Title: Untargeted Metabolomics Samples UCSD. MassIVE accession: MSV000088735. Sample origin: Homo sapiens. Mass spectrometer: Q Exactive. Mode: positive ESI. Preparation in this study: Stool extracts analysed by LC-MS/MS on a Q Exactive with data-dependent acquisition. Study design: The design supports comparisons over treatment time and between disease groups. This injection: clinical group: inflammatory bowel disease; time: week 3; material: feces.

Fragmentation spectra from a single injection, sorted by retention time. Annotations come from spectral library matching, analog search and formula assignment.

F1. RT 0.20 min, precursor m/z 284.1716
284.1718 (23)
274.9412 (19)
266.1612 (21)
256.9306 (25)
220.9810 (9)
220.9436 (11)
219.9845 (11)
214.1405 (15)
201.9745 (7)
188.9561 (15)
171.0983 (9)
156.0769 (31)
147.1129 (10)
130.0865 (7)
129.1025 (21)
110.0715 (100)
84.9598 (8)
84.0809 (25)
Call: Fragment formulas: 156.0769 C6H10N3O2+, 129.1025 C6H13N2O+, 110.0715 C5H8N3+, 84.0809 C5H10N+. Ion C12H22N5O3+, likely [M+H]+ of C12H21N5O3; structure open. Likely class: Carboxylic acids and derivatives.
Candidates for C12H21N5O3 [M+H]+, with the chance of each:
0.48 Histidinyl-Lysine, NCCCCC(NC(=O)C(N)Cc1c[nH]cn1)C(=O)O
0.03 NCCCCC(N)C(=O)OC(=O)C(N)Cc1cnc[nH]1
0.49 none of these

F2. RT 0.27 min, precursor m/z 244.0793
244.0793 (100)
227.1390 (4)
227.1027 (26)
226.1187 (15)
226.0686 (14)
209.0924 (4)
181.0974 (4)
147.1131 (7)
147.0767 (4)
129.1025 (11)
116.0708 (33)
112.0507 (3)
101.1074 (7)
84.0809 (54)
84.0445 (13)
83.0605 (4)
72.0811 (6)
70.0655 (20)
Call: Fragment formulas: 116.0708 C5H10NO2+, 84.0809 C5H10N+, 70.0655 C4H8N+. Ion C8H15NNaO6+, likely [M+Na]+ of C8H15NO6; structure open.

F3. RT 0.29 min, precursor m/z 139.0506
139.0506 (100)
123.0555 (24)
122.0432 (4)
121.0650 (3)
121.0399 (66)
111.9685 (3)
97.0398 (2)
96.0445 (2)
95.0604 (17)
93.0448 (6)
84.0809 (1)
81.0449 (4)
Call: Neutral losses: H2O (water) to 121.0399, CO2 (carbon dioxide) to 95.0604, CH2O2 (formic acid (or H2O + CO)) to 93.0448. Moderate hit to Urocanic acid, O=C(O)C=Cc1cnc[nH]1; C6H6N2O2 as [M+H]+. The formula is firmer than the structure. Class: Azoles.

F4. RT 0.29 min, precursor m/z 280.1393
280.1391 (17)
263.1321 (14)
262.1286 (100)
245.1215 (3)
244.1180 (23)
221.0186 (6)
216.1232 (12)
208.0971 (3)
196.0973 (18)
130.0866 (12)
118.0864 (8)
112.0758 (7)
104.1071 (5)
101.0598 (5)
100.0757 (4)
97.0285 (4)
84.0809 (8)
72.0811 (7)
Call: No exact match. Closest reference: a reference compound, CC(CO)NC(C=O)C(O)C(O)C(O)CO ([M+H]+ 238.1285), shifted by +42.0106 (+C2H2O). Formula C11H21NO7, [M+H]+. The scaffold is a hypothesis.

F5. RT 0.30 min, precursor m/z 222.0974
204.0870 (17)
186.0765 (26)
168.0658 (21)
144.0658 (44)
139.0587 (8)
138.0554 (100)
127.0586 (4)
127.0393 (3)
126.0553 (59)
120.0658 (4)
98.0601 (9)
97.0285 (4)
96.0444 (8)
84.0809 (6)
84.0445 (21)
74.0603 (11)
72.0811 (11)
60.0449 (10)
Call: Fragments: 186.0765 C8H12NO4+, 144.0658 C6H10NO3+, 138.0554 C7H8NO2+, 126.0553 C6H8NO2+. [M+H]+, C8H15NO6, CC(=O)NC1C(O)OC(CO)C(O)C1O, N-acetylglucosamine [level 2] Alternative with the same formula: N-Acetyl-D-Mannosamine (CC(O)=NC(C=O)C(O)C(O)C(O)CO). Compound class: Organic oxygen compounds / Organooxygen compounds.

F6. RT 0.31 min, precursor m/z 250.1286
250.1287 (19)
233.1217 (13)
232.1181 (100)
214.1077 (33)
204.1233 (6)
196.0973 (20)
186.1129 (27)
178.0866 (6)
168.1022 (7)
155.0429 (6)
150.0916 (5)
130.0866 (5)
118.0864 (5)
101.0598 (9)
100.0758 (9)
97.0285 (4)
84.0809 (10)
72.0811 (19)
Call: Peaks explained: 232.1181 C10H18NO5+, 214.1077 C10H16NO4+, 196.0973 C10H14NO3+, 186.1129 C9H16NO3+, 84.0809 C5H10N+, 72.0811 C4H10N+. Ion C10H20NO6+, likely [M+H]+ of C10H19NO6; structure open.
Candidates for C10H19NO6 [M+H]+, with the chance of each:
0.12 CC(C)C(NCC1(O)OCC(O)C1O)C(=O)O (in silico)
0.08 CC(C)C(NCC(=O)C(O)C(O)CO)C(=O)O
0.80 none of these

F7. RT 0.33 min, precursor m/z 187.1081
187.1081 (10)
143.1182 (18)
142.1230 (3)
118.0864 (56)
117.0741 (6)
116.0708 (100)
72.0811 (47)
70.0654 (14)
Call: Peaks explained: 143.1182 C7H15N2O+, 118.0864 C5H12NO2+, 116.0708 C5H10NO2+, 72.0811 C4H10N+. Ion C8H15N2O3+, likely [M+H]+ of C8H14N2O3; structure open.
Candidates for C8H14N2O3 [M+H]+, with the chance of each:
0.30 Alanyl-proline, CC(N)C(=O)N1CCCC1C(=O)O
0.03 1-[2-(methylamino)acetyl]pyrrolidine-2-carboxylic acid, CNCC(=O)N1CCCC1C(=O)O
0.67 none of these

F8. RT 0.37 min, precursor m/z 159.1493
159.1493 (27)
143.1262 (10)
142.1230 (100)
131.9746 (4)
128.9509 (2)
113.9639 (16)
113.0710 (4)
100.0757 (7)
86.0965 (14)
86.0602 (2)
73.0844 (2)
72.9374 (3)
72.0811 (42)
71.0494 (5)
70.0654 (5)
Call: Assigned ions: 142.1230 C8H16NO+, 100.0757 C5H10NO+, 86.0965 C5H12N+, 72.0811 C4H10N+. Ion C8H19N2O+, likely [M+H]+ of C8H18N2O; structure open. Likely class: Carboximidic acids and derivatives.
Candidates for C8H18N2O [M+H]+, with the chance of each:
0.12 CCC=C(O)NCCCCN (in silico)
0.88 none of these

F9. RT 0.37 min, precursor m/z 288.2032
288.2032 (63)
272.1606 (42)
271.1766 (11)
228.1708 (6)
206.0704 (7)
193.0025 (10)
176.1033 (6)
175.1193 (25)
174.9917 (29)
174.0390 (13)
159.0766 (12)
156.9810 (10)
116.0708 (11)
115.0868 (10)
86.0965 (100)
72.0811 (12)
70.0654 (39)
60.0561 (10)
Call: Ion C12H26N5O3+, likely [M+H]+ of C12H25N5O3; structure open. Likely class: Carboxylic acids and derivatives.

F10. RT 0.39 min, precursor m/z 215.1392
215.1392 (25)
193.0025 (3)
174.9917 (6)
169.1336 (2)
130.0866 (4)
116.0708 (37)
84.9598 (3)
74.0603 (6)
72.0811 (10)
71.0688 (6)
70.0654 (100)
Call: Fragment formulas: 116.0708 C5H10NO2+, 74.0603 C3H8NO+, 72.0811 C4H10N+, 70.0654 C4H8N+. Ion formula C10H19N2O3+; adduct and structure open. Likely class: Carboxylic acids and derivatives.

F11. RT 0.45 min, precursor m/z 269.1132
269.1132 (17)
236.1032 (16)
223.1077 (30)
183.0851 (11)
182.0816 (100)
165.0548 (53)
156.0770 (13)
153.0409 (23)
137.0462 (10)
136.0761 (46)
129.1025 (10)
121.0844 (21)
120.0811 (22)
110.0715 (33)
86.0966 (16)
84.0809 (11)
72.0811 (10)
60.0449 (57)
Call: Losses: CH2O2 (formic acid (or H2O + CO)) to 223.1077, C3H5NO2 (a serine residue) to 182.0816. Characteristic ions: 136.0761 tyrosine immonium. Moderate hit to Ser-Tyr, NC(CO)C(=O)NC(Cc1ccc(O)cc1)C(=O)O; C12H16N2O5 as [M+H]+. The formula is firmer than the structure. (Carboxylic acids and derivatives)

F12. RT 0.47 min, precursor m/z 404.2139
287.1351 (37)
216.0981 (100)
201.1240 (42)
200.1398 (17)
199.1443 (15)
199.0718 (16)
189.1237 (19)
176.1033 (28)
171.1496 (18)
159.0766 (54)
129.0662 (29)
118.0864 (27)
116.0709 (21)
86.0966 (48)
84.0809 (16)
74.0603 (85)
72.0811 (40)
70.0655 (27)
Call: Fragments: 216.0981 C8H14N3O4+, 159.0766 C6H11N2O3+, 86.0966 C5H12N+, 74.0603 C3H8NO+. Ion C16H30N5O7+, likely [M+H]+ of C16H29N5O7; structure open. Likely class: Carboxylic acids and derivatives.
Candidates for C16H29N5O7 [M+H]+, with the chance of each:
0.20 CC(NC(=O)C(CC(N)=O)NC(=O)C(N)C(C)O)C(=O)NC(C(=O)O)C(C)C (in silico)
0.80 none of these

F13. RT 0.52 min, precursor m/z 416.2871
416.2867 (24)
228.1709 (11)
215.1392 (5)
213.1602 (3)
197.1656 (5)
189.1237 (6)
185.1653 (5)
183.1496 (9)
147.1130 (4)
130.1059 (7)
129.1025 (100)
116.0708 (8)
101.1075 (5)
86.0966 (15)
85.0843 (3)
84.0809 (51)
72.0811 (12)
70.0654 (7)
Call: Assigned ions: 129.1025 C6H13N2O+, 84.0809 C5H10N+. Ion C19H38N5O5+, likely [M+H]+ of C19H37N5O5; structure open. Likely class: Carboxylic acids and derivatives.
Candidates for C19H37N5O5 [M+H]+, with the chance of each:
0.19 CC(NC(=O)C(NC(=O)C(NC(=O)C(N)CCCCN)C(C)C)C(C)C)C(=O)O (in silico)
0.81 none of these

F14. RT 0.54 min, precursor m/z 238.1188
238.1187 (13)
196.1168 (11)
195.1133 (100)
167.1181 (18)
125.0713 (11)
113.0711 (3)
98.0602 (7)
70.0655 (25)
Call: Peaks explained: 195.1133 C10H15N2O2+, 167.1181 C9H15N2O+, 125.0713 C6H9N2O+, 98.0602 C5H8NO+, 70.0655 C4H8N+. Ion formula probably C11H16N3O3+.

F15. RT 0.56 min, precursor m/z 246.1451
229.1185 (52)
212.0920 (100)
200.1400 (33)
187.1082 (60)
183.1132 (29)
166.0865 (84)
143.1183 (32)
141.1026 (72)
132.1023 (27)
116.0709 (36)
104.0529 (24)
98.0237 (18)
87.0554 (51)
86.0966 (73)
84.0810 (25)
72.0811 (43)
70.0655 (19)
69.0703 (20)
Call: Peaks explained: 229.1185 C10H17N2O4+, 187.1082 C8H15N2O3+, 166.0865 C9H12NO2+, 141.1026 C7H13N2O+, 87.0554 C3H7N2O+, 86.0966 C5H12N+. Level 3: related to the [M+H]+ ion of aspartylleucine, CC(C)CC(NC(=O)C(N)CC(=O)O)C(=O)O, with +HN -O (-0.9840 Da). Ion C10H20N3O4+, neutral C10H19N3O4. The link is tentative.

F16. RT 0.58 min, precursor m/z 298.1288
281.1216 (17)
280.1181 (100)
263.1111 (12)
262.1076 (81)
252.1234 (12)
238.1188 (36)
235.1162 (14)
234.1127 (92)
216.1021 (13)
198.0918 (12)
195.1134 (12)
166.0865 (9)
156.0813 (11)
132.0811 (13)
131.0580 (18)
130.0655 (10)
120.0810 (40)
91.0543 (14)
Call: Assigned ions: 280.1181 C14H18NO5+, 262.1076 C14H16NO4+, 234.1127 C13H16NO3+, 216.1021 C13H14NO2+, 120.0810 C8H10N+, 91.0543 C7H7+. Ion C14H20NO6+, likely [M+H]+ of C14H19NO6; structure open. Likely class: Carboxylic acids and derivatives.
Candidates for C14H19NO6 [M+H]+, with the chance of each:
0.24 O=C(O)C(Cc1ccccc1)NCC1(O)OCC(O)C1O
0.19 O=C(O)C(Cc1ccccc1)NCC(=O)C(O)C(O)CO
0.57 none of these

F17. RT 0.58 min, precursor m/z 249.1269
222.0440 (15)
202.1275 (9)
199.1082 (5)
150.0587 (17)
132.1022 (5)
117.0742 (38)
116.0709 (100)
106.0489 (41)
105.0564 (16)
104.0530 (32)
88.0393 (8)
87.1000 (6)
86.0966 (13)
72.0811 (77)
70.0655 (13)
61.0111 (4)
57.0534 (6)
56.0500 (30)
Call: Peaks explained: 150.0587 C5H12NO2S+, 116.0709 C5H10NO2+, 104.0530 C4H10NS+, 72.0811 C4H10N+, 70.0655 C4H8N+, 56.0500 C3H6N+. Ion C10H21N2O3S+, likely [M+H]+ of C10H20N2O3S; structure open. Likely class: Carboxylic acids and derivatives.

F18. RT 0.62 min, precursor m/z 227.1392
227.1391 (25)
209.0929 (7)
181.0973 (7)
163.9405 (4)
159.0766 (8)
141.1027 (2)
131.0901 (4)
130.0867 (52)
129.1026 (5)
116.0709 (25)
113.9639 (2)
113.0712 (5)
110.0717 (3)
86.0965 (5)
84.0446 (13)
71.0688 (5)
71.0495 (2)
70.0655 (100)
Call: Fragment formulas: 130.0867 C6H12NO2+, 70.0655 C4H8N+. Ion C11H19N2O3+, likely [M+H]+ of C11H18N2O3; structure open. Likely class: Carboxylic acids and derivatives.

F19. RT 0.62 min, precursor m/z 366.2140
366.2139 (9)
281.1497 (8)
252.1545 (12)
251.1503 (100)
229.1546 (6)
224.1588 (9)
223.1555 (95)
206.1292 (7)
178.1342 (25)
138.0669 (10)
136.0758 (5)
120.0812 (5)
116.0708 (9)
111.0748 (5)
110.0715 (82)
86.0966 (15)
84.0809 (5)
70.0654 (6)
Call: Assigned ions: 251.1503 C12H19N4O2+, 223.1555 C11H19N4O+, 110.0715 C5H8N3+. Ion C17H28N5O4+, likely [M+H]+ of C17H27N5O4; structure open. Likely class: Carboxylic acids and derivatives.
Candidates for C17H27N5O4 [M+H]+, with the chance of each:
0.44 CC(C)CC(NC(=O)C(N)Cc1cnc[nH]1)C(=O)N1CCCC1C(=O)O
0.16 CCC(C)C(NC(=O)C(N)Cc1cnc[nH]1)C(=O)N1CCCC1C(=O)O
0.40 none of these

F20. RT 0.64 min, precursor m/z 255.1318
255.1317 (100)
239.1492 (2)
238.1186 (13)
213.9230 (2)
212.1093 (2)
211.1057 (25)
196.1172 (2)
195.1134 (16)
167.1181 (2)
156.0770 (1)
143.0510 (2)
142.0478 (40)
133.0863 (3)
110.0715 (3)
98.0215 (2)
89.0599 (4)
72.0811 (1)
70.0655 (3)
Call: Peaks explained: 211.1057 C8H16N2NaO3+, 195.1134 C10H15N2O2+, 142.0478 C4H9NNaO3+. Ion C10H20N2NaO4+, likely [M+Na]+ of C10H20N2O4; structure open. Likely class: Carboxylic acids and derivatives.

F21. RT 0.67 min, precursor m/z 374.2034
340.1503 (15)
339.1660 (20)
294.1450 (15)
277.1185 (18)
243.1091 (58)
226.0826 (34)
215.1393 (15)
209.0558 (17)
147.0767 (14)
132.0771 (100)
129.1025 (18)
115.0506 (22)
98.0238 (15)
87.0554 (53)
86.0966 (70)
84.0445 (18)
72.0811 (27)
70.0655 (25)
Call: Fragments: 243.1091 C9H15N4O4+, 132.0771 C4H10N3O2+, 86.0966 C5H12N+. Ion C15H28N5O6+, likely [M+H]+ of C15H27N5O6; structure open. Likely class: Polypeptides.
Candidates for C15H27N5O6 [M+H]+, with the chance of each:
0.09 Asn-Gln-Ile, CCC(C)C(NC(=O)C(CCC(N)=O)NC(=O)C(N)CC(N)=O)C(=O)O
0.07 Asn-Gln-Leu, CC(C)CC(NC(=O)C(CCC(N)=O)NC(=O)C(N)CC(N)=O)C(=O)O
0.84 none of these

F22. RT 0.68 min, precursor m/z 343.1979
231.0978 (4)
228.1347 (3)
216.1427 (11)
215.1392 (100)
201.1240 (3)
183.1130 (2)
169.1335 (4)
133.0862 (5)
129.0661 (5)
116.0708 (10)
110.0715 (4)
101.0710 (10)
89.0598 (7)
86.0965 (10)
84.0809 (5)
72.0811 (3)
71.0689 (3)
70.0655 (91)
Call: Ion C15H27N4O5+, likely [M+H]+ of C15H26N4O5; structure open.

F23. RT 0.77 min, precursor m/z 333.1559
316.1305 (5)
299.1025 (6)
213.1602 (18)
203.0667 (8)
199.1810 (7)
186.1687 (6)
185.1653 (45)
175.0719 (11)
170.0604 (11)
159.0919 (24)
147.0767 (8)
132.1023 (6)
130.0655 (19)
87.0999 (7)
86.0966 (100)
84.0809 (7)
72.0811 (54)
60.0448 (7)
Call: Assigned ions: 159.0919 C10H11N2+, 86.0966 C5H12N+, 72.0811 C4H10N+. Ion formula probably C16H21N4O4+.

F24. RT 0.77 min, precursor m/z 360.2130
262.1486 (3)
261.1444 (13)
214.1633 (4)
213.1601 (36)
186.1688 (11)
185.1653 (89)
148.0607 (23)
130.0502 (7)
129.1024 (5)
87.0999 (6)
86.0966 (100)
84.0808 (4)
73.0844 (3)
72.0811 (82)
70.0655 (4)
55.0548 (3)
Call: Main product ions: 213.1601 C11H21N2O2+, 185.1653 C10H21N2O+, 86.0966 C5H12N+, 72.0811 C4H10N+. Ion C16H30N3O6+, likely [M+H]+ of C16H29N3O6; structure open. Likely class: Polypeptides.
Candidates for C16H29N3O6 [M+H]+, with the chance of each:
0.48 Ile-Val-Glu, CCC(C)C(N)C(=O)NC(C(=O)NC(CCC(=O)O)C(=O)O)C(C)C
0.06 Leu-Val-Glu, CC(C)CC(N)C(=O)NC(C(=O)NC(CCC(=O)O)C(=O)O)C(C)C
0.04 Val-Ile-Glu, CCC(C)C(NC(=O)C(N)C(C)C)C(=O)NC(CCC(=O)O)C(=O)O
0.42 none of these

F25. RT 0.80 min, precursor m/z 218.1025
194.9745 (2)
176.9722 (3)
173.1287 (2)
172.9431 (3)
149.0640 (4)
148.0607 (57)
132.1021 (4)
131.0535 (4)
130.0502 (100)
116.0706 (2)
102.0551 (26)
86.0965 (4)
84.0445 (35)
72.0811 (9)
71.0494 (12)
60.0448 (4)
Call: Peaks explained: 148.0607 C5H10NO4+, 130.0502 C5H8NO3+. Ion C9H16NO5+, likely [M+H]+ of C9H15NO5; structure open. Likely class: Carboxylic acids and derivatives.
Candidates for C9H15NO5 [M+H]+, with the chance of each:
0.43 2-(butanoylamino)pentanedioic acid, CCCC(=O)NC(CCC(=O)O)C(=O)O
0.57 none of these

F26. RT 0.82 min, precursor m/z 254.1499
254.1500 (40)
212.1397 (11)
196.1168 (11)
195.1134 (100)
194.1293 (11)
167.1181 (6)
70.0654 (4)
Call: Peaks explained: 195.1134 C10H15N2O2+, 194.1293 C10H16N3O+. Ion formula C12H20N3O3+; adduct and structure open. Likely class: Carboxylic acids and derivatives.

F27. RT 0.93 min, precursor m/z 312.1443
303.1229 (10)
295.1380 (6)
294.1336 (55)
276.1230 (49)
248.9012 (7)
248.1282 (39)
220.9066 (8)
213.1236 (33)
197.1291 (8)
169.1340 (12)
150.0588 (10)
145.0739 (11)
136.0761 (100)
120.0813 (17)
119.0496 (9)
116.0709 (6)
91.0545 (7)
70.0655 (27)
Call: Fragments: 294.1336 C15H20NO5+, 136.0761 C8H10NO+. Ion formula probably C15H22NO6+.

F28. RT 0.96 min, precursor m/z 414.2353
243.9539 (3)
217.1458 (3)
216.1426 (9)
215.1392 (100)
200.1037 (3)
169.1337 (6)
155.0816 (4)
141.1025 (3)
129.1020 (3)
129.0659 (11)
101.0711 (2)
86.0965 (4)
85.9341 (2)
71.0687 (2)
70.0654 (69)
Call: Ion C18H32N5O6+, likely [M+H]+ of C18H31N5O6; structure open. Likely class: Polypeptides.

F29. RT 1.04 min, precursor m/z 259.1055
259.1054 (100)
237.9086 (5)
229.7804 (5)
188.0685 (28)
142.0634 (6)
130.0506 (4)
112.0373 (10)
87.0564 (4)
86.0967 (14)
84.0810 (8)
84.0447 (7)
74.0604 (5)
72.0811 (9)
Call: Ion C12H16N2NaO3+, likely [M+Na]+ of C12H16N2O3; structure open. Likely class: Carboxylic acids and derivatives. This ion alone may not settle the call.
